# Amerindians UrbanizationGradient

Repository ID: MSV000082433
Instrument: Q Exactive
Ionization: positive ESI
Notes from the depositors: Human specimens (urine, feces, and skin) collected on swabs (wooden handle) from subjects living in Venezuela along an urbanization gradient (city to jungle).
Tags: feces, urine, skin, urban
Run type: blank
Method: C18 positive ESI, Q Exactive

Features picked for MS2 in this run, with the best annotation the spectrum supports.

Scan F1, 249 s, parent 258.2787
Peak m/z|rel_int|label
240.2688|100.00|C16H34N+ loss of H2O
258.2787|34.01|precursor
69.0703|25.66|C5H9+
83.0856|15.15|C6H11+
97.1012|13.93|C7H13+
55.0548|5.19|C4H7+
241.2727|4.02|
C16H36NO+; most likely C16H35NO as [M+H]+. No structure assigned. (p = 0.99).
Ranked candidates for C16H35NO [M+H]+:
- 0.22 1-aminohexadecan-2-ol, CCCCCCCCCCCCCCC(O)CN
- 0.03 CCCCCCCCCCCCC(O)CCCN (in silico)
- 0.75 other

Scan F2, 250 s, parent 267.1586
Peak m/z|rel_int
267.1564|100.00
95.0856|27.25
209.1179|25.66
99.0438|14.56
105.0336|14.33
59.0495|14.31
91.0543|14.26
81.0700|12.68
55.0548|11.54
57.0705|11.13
Not annotated.

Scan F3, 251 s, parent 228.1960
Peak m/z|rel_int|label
95.0856|100.00|C7H11+
109.1012|73.74|C8H13+
175.1482|61.26|C13H19+ loss of 2 H2O + NH3
81.0701|53.42|C6H9+
83.0857|42.63|C6H11+
97.1013|35.71|C7H13+
193.1584|26.17|C13H21O+ loss of H2O + NH3
69.0702|24.18|C5H9+
67.0546|23.44|C5H7+
133.1015|19.19|C10H13+ loss of C3H13NO2
Ion formula C13H26NO2+; adduct and structure open. Class: Fatty Acyls. (p = 1.00)

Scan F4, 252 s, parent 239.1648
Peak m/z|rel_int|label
89.0597|100.00|
133.0861|28.32|
95.0855|26.71|C7H11+
57.0705|26.39|C4H9+
123.0805|22.08|C8H11O+
81.0701|13.24|C6H9+
183.1013|10.91|C10H15O3+ loss of C4H8
174.9916|9.69|
163.0755|9.56|
95.0491|9.06|C6H7O+
Ion formula C14H23O3+; adduct and structure open. (p = 0.98)

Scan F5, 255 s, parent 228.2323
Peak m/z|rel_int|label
228.2321|100.00|precursor
95.0857|23.51|C7H11+
109.1014|18.47|C8H13+
163.9401|15.19|
81.0701|12.33|C6H9+
83.0856|12.02|C6H11+
147.1167|10.11|
84.9597|9.31|
175.1479|8.85|
97.1011|8.69|C7H13+
Ion formula C14H30NO+; adduct and structure open. (p = 0.93)
